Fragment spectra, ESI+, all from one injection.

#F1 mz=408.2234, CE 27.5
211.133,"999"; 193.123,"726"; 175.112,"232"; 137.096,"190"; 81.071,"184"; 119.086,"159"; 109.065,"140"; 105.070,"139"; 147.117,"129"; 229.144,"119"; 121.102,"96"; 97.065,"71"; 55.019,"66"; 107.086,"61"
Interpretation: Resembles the [M+NH4]+ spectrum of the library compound (CC(=O)CCC1=C(C)C(OC2OC(CO)C(O)C(O)C2O)C(O)CC1(C)C, m/z 406.2435); the precursor differs by +O -CH2. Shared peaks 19, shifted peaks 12. Likely C18H30O9, observed as [M+NH4]+. The scaffold is a hypothesis.
Assigned peaks: m/z 81.071 C6H9+ | m/z 97.065 C6H9O+ | m/z 105.070 C8H9+ | m/z 107.086 C8H11+ | m/z 109.065 C7H9O+ | m/z 119.086 C9H11+ | m/z 121.102 C9H13+ | m/z 137.096 C9H13O+ | m/z 147.117 C11H15+ | m/z 175.112 C12H15O+ | m/z 193.123 C12H17O2+ | m/z 211.133 C12H19O3+ | m/z 229.144 C12H21O4+

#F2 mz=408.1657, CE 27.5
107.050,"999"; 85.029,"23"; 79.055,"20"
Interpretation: C20H26NO8+; most likely C20H22O8 as [M+NH4]+. No structure assigned. Confidence 0.96.
Ranked candidates for C20H22O8 [M+NH4]+: O=C(OCc1ccccc1OC1OC(CO)C(O)C(O)C1O)c1ccccc1 (48%) | populin, O=C(OCC1OC(Oc2ccccc2CO)C(O)C(O)C1O)c1ccccc1 (4%) | other (48%)
Assigned peaks: m/z 107.050 C7H7O+

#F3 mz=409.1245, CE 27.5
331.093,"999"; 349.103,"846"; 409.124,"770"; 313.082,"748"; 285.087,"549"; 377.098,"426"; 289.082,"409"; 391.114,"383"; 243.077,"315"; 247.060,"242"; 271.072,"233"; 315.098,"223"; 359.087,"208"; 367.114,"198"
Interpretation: Ion C18H21N2O9+; neutral C18H20N2O9, RDBE 10; structure open.
Assigned peaks: m/z 243.077 C13H11N2O3+ | m/z 247.060 C13H11O5+ | m/z 271.072 C14H11N2O4+ | m/z 285.087 C15H13N2O4+ | m/z 289.082 C14H13N2O5+ | m/z 313.082 C16H13N2O5+ loss of C2H8O4 | m/z 315.098 C16H15N2O5+ loss of C2H6O4 | m/z 331.093 C16H15N2O6+ loss of C2H6O3 | m/z 349.103 C16H17N2O7+ loss of C2H4O2 | m/z 359.087 C17H15N2O7+ loss of CH6O2 | m/z 367.114 C16H19N2O8+ loss of C2H2O | m/z 377.098 C17H17N2O8+ loss of CH4O | m/z 391.114 C18H19N2O8+ loss of H2O | m/z 409.124 precursor

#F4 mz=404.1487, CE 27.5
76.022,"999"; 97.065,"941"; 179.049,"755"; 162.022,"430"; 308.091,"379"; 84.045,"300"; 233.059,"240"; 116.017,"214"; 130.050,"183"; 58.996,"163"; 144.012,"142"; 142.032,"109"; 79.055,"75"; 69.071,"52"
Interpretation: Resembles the [M+H]+ spectrum of *NC(CCC(=O)NC(CS)C(=O)NCC(=O)O)C(=O)O with * = one 10:2 acyl chain (m/z 458.1955); the precursor differs by -C4H6. 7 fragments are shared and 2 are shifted. Formula C16H25N3O7S, [M+H]+. Treat the relationship as a lead only. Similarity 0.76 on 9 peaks.
Assigned peaks: m/z 69.071 C5H9+ | m/z 76.022 C2H6NS+ | m/z 97.065 C6H9O+ | m/z 144.012 C5H6NO2S+ | m/z 162.022 C5H8NO3S+ | m/z 233.059 C8H13N2O4S+ | m/z 308.091 C10H18N3O6S+ loss of C6H8O

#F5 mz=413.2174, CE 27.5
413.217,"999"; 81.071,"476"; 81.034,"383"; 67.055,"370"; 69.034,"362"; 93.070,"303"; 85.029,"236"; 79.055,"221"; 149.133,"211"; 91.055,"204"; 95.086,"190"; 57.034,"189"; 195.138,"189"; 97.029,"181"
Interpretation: Composition C21H33O8+; not identified further. Confidence 0.96.
Assigned peaks: m/z 57.034 C3H5O+ | m/z 67.055 C5H7+ | m/z 69.034 C4H5O+ | m/z 79.055 C6H7+ | m/z 81.034 C5H5O+ | m/z 81.071 C6H9+ | m/z 85.029 C4H5O2+ | m/z 91.055 C7H7+ | m/z 93.070 C7H9+ | m/z 95.086 C7H11+ | m/z 97.029 C5H5O2+ | m/z 149.133 C11H17+ | m/z 195.138 C12H19O2+ | m/z 413.217 precursor

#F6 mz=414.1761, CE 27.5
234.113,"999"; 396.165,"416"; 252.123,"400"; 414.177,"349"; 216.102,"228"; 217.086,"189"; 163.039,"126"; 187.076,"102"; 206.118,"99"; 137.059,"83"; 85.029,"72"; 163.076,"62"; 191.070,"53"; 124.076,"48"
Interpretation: Best ion formula, uncertain: C19H28NO9+. Confidence 0.84.
Assigned peaks: m/z 85.029 C4H5O2+ | m/z 124.076 C7H10NO+ | m/z 137.059 C8H9O2+ | m/z 163.039 C9H7O3+ | m/z 163.076 C10H11O2+ | m/z 187.076 C12H11O2+ | m/z 191.070 C11H11O3+ | m/z 206.118 C12H16NO2+ | m/z 216.102 C13H14NO2+ | m/z 217.086 C13H13O3+ | m/z 234.113 C13H16NO3+ | m/z 252.123 C13H18NO4+ | m/z 396.165 C19H26NO8+ loss of H2O | m/z 414.177 precursor

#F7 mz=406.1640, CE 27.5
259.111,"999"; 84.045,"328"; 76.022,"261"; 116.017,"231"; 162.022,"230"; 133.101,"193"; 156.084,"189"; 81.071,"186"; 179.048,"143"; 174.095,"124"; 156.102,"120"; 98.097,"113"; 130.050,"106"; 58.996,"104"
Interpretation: C16H28N3O7S+; most likely C16H27N3O7S as [M+H]+. No structure assigned. Confidence 0.91.
Ranked candidates for C16H27N3O7S [M+H]+: CCCC(CC=O)SCC(NC(=O)CCC(N)C(=O)O)C(=O)NCC(=O)O (30%) | other (70%)
Assigned peaks: m/z 58.996 C2H3S+ | m/z 76.022 C2H6NS+ | m/z 81.071 C6H9+ | m/z 84.045 C4H6NO+ | m/z 98.097 C6H12N+ | m/z 116.017 C4H6NOS+ | m/z 130.050 C5H8NO3+ | m/z 133.101 C10H13+ | m/z 156.084 C8H14NS+ | m/z 156.102 C8H14NO2+ | m/z 162.022 C5H8NO3S+ | m/z 174.095 C8H16NOS+ | m/z 259.111 C11H19N2O3S+

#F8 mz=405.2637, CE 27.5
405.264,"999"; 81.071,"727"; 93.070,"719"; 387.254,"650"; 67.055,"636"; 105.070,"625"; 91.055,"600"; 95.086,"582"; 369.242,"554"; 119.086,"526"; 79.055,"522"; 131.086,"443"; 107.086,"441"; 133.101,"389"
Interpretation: Composition C24H37O5+; not identified further. Confidence 0.99.
Assigned peaks: m/z 67.055 C5H7+ | m/z 79.055 C6H7+ | m/z 81.071 C6H9+ | m/z 91.055 C7H7+ | m/z 93.070 C7H9+ | m/z 95.086 C7H11+ | m/z 105.070 C8H9+ | m/z 107.086 C8H11+ | m/z 119.086 C9H11+ | m/z 131.086 C10H11+ | m/z 133.101 C10H13+ | m/z 369.242 C24H33O3+ loss of 2 H2O | m/z 387.254 C24H35O4+ loss of H2O | m/z 405.264 precursor

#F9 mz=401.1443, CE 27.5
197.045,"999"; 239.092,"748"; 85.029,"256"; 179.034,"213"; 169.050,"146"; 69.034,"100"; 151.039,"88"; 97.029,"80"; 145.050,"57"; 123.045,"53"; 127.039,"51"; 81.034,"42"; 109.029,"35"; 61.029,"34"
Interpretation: C18H25O10+; most likely C18H24O10 as [M+H]+. No structure assigned. Confidence 0.86.
Assigned peaks: m/z 69.034 C4H5O+ | m/z 81.034 C5H5O+ | m/z 85.029 C4H5O2+ | m/z 97.029 C5H5O2+ | m/z 123.045 C7H7O2+ | m/z 127.039 C6H7O3+ | m/z 145.050 C6H9O4+ | m/z 151.039 C8H7O3+ | m/z 169.050 C8H9O4+ | m/z 179.034 C9H7O4+ | m/z 197.045 C9H9O5+ | m/z 239.092 C12H15O5+

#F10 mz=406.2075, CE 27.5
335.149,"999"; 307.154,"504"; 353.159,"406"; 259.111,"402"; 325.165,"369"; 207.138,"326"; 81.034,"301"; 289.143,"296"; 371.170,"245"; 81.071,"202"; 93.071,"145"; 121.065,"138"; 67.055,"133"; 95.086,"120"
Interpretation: C18H32NO9+; most likely C18H28O9 as [M+NH4]+. No structure assigned. Confidence 0.91.
Assigned peaks: m/z 67.055 C5H7+ | m/z 81.034 C5H5O+ | m/z 81.071 C6H9+ | m/z 93.071 C7H9+ | m/z 95.086 C7H11+ | m/z 121.065 C8H9O+ | m/z 207.138 C13H19O2+ | m/z 289.143 C17H21O4+ | m/z 307.154 C17H23O5+ loss of CH9NO4 | m/z 325.165 C17H25O6+ loss of CH7NO3 | m/z 335.149 C18H23O6+ loss of H9NO3 | m/z 353.159 C18H25O7+ loss of 2 H2O + NH3 | m/z 371.170 C18H27O8+ loss of H2O + NH3

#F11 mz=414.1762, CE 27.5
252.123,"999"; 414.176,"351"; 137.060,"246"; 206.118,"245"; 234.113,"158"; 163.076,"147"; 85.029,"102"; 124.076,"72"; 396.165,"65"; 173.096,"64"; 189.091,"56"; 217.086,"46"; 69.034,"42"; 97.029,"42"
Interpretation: Composition C19H28NO9+; not identified further. Confidence 0.96.
Assigned peaks: m/z 69.034 C4H5O+ | m/z 85.029 C4H5O2+ | m/z 97.029 C5H5O2+ | m/z 124.076 C7H10NO+ | m/z 137.060 C8H9O2+ | m/z 163.076 C10H11O2+ | m/z 173.096 C12H13O+ | m/z 189.091 C12H13O2+ | m/z 206.118 C12H16NO2+ | m/z 217.086 C13H13O3+ | m/z 234.113 C13H16NO3+ | m/z 252.123 C13H18NO4+ | m/z 396.165 C19H26NO8+ loss of H2O | m/z 414.176 precursor

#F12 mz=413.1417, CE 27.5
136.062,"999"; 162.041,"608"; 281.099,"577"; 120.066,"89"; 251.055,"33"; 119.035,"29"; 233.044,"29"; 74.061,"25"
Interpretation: N6-Threonylcarbamoyladenosine, C15H20N6O8, [M+H]+, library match (level 2). SMILES N(C(=O)NC(C(=O)O)C(C)O)c1ncnc2c1ncn2C1OC(CO)C(O)C1O. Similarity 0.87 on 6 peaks.
Assigned peaks: m/z 74.061 C3H8NO+ | m/z 119.035 C5H3N4+ | m/z 120.066 C4H10NO3+ (*NC(C(=O)O)C(C)O) | m/z 136.062 C5H6N5+ protonated adenine | m/z 162.041 C6H4N5O+ | m/z 281.099 C10H13N6O4+ (*n1cnc2c(NC(=O)NC(C(=O)O)C(C)O)ncnc21)

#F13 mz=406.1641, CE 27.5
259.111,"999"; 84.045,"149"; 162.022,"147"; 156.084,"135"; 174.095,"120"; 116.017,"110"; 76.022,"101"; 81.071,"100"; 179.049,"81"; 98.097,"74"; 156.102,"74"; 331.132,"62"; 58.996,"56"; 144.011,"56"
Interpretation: C16H28N3O7S+; most likely C16H27N3O7S as [M+H]+. No structure assigned. Confidence 0.93.
Ranked candidates for C16H27N3O7S [M+H]+: CCCC(CC=O)SCC(NC(=O)CCC(N)C(=O)O)C(=O)NCC(=O)O (30%) | other (70%)
Assigned peaks: m/z 58.996 C2H3S+ | m/z 76.022 C2H6NS+ | m/z 81.071 C6H9+ | m/z 84.045 C4H6NO+ | m/z 98.097 C6H12N+ | m/z 116.017 C4H6NOS+ | m/z 144.011 C5H6NO2S+ | m/z 156.084 C8H14NS+ | m/z 156.102 C8H14NO2+ | m/z 162.022 C5H8NO3S+ | m/z 174.095 C8H16NOS+ | m/z 259.111 C11H19N2O3S+ | m/z 331.132 C14H23N2O5S+ loss of C2H5NO2

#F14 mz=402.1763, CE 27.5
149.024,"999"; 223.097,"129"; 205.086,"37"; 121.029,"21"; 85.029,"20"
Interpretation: C18H28NO9+; most likely C18H24O9 as [M+NH4]+. No structure assigned. Class: Organooxygen compounds. Confidence 1.00.
Ranked candidates for C18H24O9 [M+NH4]+: CCCCOC(=O)c1ccccc1C(=O)OC1OC(CO)C(O)C(O)C1O (in silico) (20%) | CCCCC1(O)OC(=O)c2cccc(OC3OC(CO)C(O)C(O)C3O)c21 (5%) | other (75%)
Assigned peaks: m/z 149.024 C8H5O3+ | m/z 223.097 C12H15O4+

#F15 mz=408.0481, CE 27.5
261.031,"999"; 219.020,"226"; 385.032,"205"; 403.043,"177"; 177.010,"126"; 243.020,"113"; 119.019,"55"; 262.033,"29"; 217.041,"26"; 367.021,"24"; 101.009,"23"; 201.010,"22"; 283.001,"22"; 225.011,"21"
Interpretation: Unassigned.

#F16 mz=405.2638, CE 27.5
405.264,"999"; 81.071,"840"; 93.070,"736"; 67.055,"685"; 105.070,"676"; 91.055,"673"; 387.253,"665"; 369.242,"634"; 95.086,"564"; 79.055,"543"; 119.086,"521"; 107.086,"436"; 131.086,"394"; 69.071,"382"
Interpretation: Composition C24H37O5+; not identified further. Confidence 0.99.
Assigned peaks: m/z 67.055 C5H7+ | m/z 69.071 C5H9+ | m/z 79.055 C6H7+ | m/z 81.071 C6H9+ | m/z 91.055 C7H7+ | m/z 93.070 C7H9+ | m/z 95.086 C7H11+ | m/z 105.070 C8H9+ | m/z 107.086 C8H11+ | m/z 119.086 C9H11+ | m/z 131.086 C10H11+ | m/z 369.242 C24H33O3+ loss of 2 H2O | m/z 387.253 C24H35O4+ loss of H2O | m/z 405.264 precursor

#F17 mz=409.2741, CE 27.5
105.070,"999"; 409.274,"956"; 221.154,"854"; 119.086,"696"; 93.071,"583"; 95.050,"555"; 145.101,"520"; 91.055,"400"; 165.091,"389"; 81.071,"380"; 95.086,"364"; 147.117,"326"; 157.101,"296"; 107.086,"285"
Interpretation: C27H37O3+; most likely C27H36O3 as [M+H]+. No structure assigned. Confidence 0.81.
Ranked candidates for C27H36O3 [M+H]+: Apo-10'-violaxanthal, CC(C=CC=O)=CC=CC=C(C)C=CC=C(C)C=CC12OC1(C)CC(O)CC2(C)C (23%) | CC(C=CC=O)=CC=CC=C(C)C=CC=C(C)C1C=C2C(C)(C)CC(O)CC2(C)O1 (in silico) (5%) | CC(=O)CCCC(C)(C)C(=O)C=CC(C)=CC=CC(C)=CC=CC=C(C)C=CC=O (3%) | other (69%)
Assigned peaks: m/z 81.071 C6H9+ | m/z 91.055 C7H7+ | m/z 93.071 C7H9+ | m/z 95.050 C6H7O+ | m/z 95.086 C7H11+ | m/z 105.070 C8H9+ | m/z 107.086 C8H11+ | m/z 119.086 C9H11+ | m/z 145.101 C11H13+ | m/z 147.117 C11H15+ | m/z 157.101 C12H13+ | m/z 165.091 C10H13O2+ | m/z 221.154 C14H21O2+ | m/z 409.274 precursor

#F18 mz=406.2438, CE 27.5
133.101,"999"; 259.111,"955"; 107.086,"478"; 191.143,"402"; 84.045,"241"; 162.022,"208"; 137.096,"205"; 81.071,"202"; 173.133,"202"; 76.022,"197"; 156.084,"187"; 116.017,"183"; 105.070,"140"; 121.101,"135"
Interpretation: Composition C19H36NO8+; not identified further. Confidence 1.00.
Assigned peaks: m/z 81.071 C6H9+ | m/z 105.070 C8H9+ | m/z 107.086 C8H11+ | m/z 121.101 C9H13+ | m/z 133.101 C10H13+ | m/z 137.096 C9H13O+ | m/z 173.133 C13H17+ | m/z 191.143 C13H19O+

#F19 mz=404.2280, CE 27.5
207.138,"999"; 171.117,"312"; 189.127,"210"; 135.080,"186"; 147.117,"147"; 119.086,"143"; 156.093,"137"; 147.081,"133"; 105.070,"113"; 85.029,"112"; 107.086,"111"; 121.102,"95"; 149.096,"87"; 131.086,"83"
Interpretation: C19H34NO8+; most likely C19H30O8 as [M+NH4]+. No structure assigned. Confidence 0.99.
Assigned peaks: m/z 85.029 C4H5O2+ | m/z 105.070 C8H9+ | m/z 107.086 C8H11+ | m/z 119.086 C9H11+ | m/z 121.102 C9H13+ | m/z 131.086 C10H11+ | m/z 135.080 C9H11O+ | m/z 147.081 C10H11O+ | m/z 147.117 C11H15+ | m/z 149.096 C10H13O+ | m/z 156.093 C12H12+• | m/z 171.117 C13H15+ | m/z 189.127 C13H17O+ | m/z 207.138 C13H19O2+

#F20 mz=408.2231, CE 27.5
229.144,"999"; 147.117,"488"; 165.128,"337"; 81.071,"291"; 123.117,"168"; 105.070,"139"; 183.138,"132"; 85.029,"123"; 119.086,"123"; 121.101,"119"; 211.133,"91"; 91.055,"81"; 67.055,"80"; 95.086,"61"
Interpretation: C18H34NO9+; most likely C18H30O9 as [M+NH4]+. No structure assigned. Confidence 0.99.
Assigned peaks: m/z 67.055 C5H7+ | m/z 81.071 C6H9+ | m/z 85.029 C4H5O2+ | m/z 91.055 C7H7+ | m/z 95.086 C7H11+ | m/z 105.070 C8H9+ | m/z 119.086 C9H11+ | m/z 121.101 C9H13+ | m/z 123.117 C9H15+ | m/z 147.117 C11H15+ | m/z 165.128 C11H17O+ | m/z 183.138 C11H19O2+ | m/z 211.133 C12H19O3+ | m/z 229.144 C12H21O4+

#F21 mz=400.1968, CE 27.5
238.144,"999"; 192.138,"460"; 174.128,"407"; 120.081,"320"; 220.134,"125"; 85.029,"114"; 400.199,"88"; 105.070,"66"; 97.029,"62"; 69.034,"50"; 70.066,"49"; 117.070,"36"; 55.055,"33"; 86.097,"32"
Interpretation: C19H30NO8+; most likely C19H29NO8 as [M+H]+. No structure assigned. Confidence 0.99.
Assigned peaks: m/z 69.034 C4H5O+ | m/z 70.066 C4H8N+ | m/z 85.029 C4H5O2+ | m/z 97.029 C5H5O2+ | m/z 105.070 C8H9+ | m/z 120.081 C8H10N+ | m/z 174.128 C12H16N+ | m/z 192.138 C12H18NO+ | m/z 220.134 C13H18NO2+ | m/z 238.144 C13H20NO3+ | m/z 400.199 precursor

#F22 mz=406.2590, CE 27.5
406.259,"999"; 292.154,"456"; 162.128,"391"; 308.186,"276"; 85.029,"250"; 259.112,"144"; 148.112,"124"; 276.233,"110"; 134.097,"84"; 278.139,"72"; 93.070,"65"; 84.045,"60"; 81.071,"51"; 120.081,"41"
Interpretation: Composition C23H36NO5+; not identified further. Confidence 0.96.
Assigned peaks: m/z 81.071 C6H9+ | m/z 84.045 C4H6NO+ | m/z 85.029 C4H5O2+ | m/z 93.070 C7H9+ | m/z 120.081 C8H10N+ | m/z 134.097 C9H12N+ | m/z 148.112 C10H14N+ | m/z 162.128 C11H16N+ | m/z 276.233 C18H30NO+ | m/z 278.139 C15H20NO4+ | m/z 292.154 C16H22NO4+ | m/z 308.186 C17H26NO4+ loss of C6H10O | m/z 406.259 precursor

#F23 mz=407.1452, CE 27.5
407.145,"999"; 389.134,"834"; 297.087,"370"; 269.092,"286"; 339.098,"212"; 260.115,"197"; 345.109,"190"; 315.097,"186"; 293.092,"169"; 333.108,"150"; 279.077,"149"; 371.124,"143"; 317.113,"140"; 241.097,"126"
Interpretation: C19H23N2O8+; most likely C19H22N2O8 as [M+H]+. No structure assigned. Confidence 0.84.
Assigned peaks: m/z 241.097 C14H13N2O2+ | m/z 269.092 C15H13N2O3+ | m/z 279.077 C16H11N2O3+ | m/z 293.092 C17H13N2O3+ | m/z 297.087 C16H13N2O4+ | m/z 315.097 C13H17NO8+• | m/z 317.113 C16H17N2O5+ loss of C3H6O3 | m/z 333.108 C16H17N2O6+ loss of C3H6O2 | m/z 339.098 C18H15N2O5+ loss of CH8O3 | m/z 345.109 C17H17N2O6+ loss of C2H6O2 | m/z 371.124 C19H19N2O6+ loss of 2 H2O | m/z 389.134 C19H21N2O7+ loss of H2O | m/z 407.145 precursor

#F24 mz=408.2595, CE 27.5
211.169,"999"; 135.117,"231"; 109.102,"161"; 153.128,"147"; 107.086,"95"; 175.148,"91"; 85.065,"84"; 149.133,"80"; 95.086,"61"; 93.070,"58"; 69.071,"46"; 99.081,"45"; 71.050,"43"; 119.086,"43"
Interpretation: C19H38NO8+; most likely C19H34O8 as [M+NH4]+. No structure assigned. Confidence 0.98.
Assigned peaks: m/z 69.071 C5H9+ | m/z 71.050 C4H7O+ | m/z 85.065 C5H9O+ | m/z 93.070 C7H9+ | m/z 95.086 C7H11+ | m/z 99.081 C6H11O+ | m/z 107.086 C8H11+ | m/z 109.102 C8H13+ | m/z 119.086 C9H11+ | m/z 135.117 C10H15+ | m/z 149.133 C11H17+ | m/z 153.128 C10H17O+ | m/z 175.148 C13H19+ | m/z 211.169 C13H23O2+

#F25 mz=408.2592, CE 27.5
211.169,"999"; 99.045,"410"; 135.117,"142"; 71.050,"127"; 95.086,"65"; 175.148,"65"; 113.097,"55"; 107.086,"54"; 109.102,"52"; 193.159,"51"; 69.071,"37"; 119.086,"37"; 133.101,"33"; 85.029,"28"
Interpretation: C19H38NO8+; most likely C19H34O8 as [M+NH4]+. No structure assigned. Confidence 0.98.
Assigned peaks: m/z 71.050 C4H7O+ | m/z 95.086 C7H11+ | m/z 99.045 C5H7O2+ | m/z 107.086 C8H11+ | m/z 109.102 C8H13+ | m/z 113.097 C7H13O+ | m/z 135.117 C10H15+ | m/z 175.148 C13H19+ | m/z 193.159 C13H21O+ | m/z 211.169 C13H23O2+

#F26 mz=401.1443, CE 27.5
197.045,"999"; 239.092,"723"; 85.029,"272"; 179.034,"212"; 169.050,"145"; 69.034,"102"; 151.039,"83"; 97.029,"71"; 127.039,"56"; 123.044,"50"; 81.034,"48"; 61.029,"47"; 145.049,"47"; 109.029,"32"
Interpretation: C18H25O10+; most likely C18H24O10 as [M+H]+. No structure assigned. Confidence 0.86.
Assigned peaks: m/z 61.029 C2H5O2+ | m/z 69.034 C4H5O+ | m/z 81.034 C5H5O+ | m/z 85.029 C4H5O2+ | m/z 97.029 C5H5O2+ | m/z 123.044 C7H7O2+ | m/z 127.039 C6H7O3+ | m/z 145.049 C6H9O4+ | m/z 151.039 C8H7O3+ | m/z 169.050 C8H9O4+ | m/z 179.034 C9H7O4+ | m/z 197.045 C9H9O5+ | m/z 239.092 C12H15O5+

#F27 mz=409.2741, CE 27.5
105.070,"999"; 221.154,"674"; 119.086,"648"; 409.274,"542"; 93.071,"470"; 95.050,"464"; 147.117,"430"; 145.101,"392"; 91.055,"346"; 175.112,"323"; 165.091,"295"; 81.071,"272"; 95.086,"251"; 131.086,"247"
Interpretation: Composition C27H37O3+; not identified further. Confidence 0.99.
Assigned peaks: m/z 81.071 C6H9+ | m/z 91.055 C7H7+ | m/z 93.071 C7H9+ | m/z 95.050 C6H7O+ | m/z 95.086 C7H11+ | m/z 105.070 C8H9+ | m/z 119.086 C9H11+ | m/z 131.086 C10H11+ | m/z 145.101 C11H13+ | m/z 147.117 C11H15+ | m/z 165.091 C10H13O2+ | m/z 175.112 C12H15O+ | m/z 221.154 C14H21O2+ | m/z 409.274 precursor

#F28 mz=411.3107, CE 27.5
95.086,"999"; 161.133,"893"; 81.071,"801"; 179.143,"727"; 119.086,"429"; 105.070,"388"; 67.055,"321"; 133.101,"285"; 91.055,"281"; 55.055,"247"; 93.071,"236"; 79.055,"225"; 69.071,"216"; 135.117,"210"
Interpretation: C24H43O5+; most likely C24H42O5 as [M+H]+. No structure assigned. Confidence 0.76.
Assigned peaks: m/z 55.055 C4H7+ | m/z 67.055 C5H7+ | m/z 69.071 C5H9+ | m/z 79.055 C6H7+ | m/z 81.071 C6H9+ | m/z 91.055 C7H7+ | m/z 93.071 C7H9+ | m/z 95.086 C7H11+ | m/z 105.070 C8H9+ | m/z 119.086 C9H11+ | m/z 133.101 C10H13+ | m/z 135.117 C10H15+ | m/z 161.133 C12H17+ | m/z 179.143 C12H19O+

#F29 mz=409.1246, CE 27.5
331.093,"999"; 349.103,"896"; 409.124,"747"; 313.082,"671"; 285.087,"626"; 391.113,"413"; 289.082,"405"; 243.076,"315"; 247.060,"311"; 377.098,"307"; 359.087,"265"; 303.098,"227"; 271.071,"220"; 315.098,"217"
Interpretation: Ion C18H21N2O9+; neutral C18H20N2O9, RDBE 10; structure open.
Assigned peaks: m/z 243.076 C13H11N2O3+ | m/z 247.060 C13H11O5+ | m/z 271.071 C14H11N2O4+ | m/z 285.087 C15H13N2O4+ | m/z 289.082 C14H13N2O5+ | m/z 303.098 C15H15N2O5+ | m/z 313.082 C16H13N2O5+ loss of C2H8O4 | m/z 315.098 C16H15N2O5+ loss of C2H6O4 | m/z 331.093 C16H15N2O6+ loss of C2H6O3 | m/z 349.103 C16H17N2O7+ loss of C2H4O2 | m/z 359.087 C17H15N2O7+ loss of CH6O2 | m/z 377.098 C17H17N2O8+ loss of CH4O | m/z 391.113 C18H19N2O8+ loss of H2O | m/z 409.124 precursor

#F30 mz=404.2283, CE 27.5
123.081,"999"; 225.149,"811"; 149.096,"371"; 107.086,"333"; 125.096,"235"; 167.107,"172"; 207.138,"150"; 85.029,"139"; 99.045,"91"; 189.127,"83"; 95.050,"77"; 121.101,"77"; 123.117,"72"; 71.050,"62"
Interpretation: C19H34NO8+; most likely C19H30O8 as [M+NH4]+. No structure assigned. Confidence 0.99.
Assigned peaks: m/z 71.050 C4H7O+ | m/z 85.029 C4H5O2+ | m/z 95.050 C6H7O+ | m/z 99.045 C5H7O2+ | m/z 107.086 C8H11+ | m/z 121.101 C9H13+ | m/z 123.081 C8H11O+ | m/z 123.117 C9H15+ | m/z 125.096 C8H13O+ | m/z 149.096 C10H13O+ | m/z 167.107 C10H15O2+ | m/z 189.127 C13H17O+ | m/z 207.138 C13H19O2+ | m/z 225.149 C13H21O3+

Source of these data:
Study organism: Pleuropterus multiflorus
MS platform: Q Exactive
Study: Reference metabolome of Pleuropterus multiflorus, several tissues, redundant spectra removed
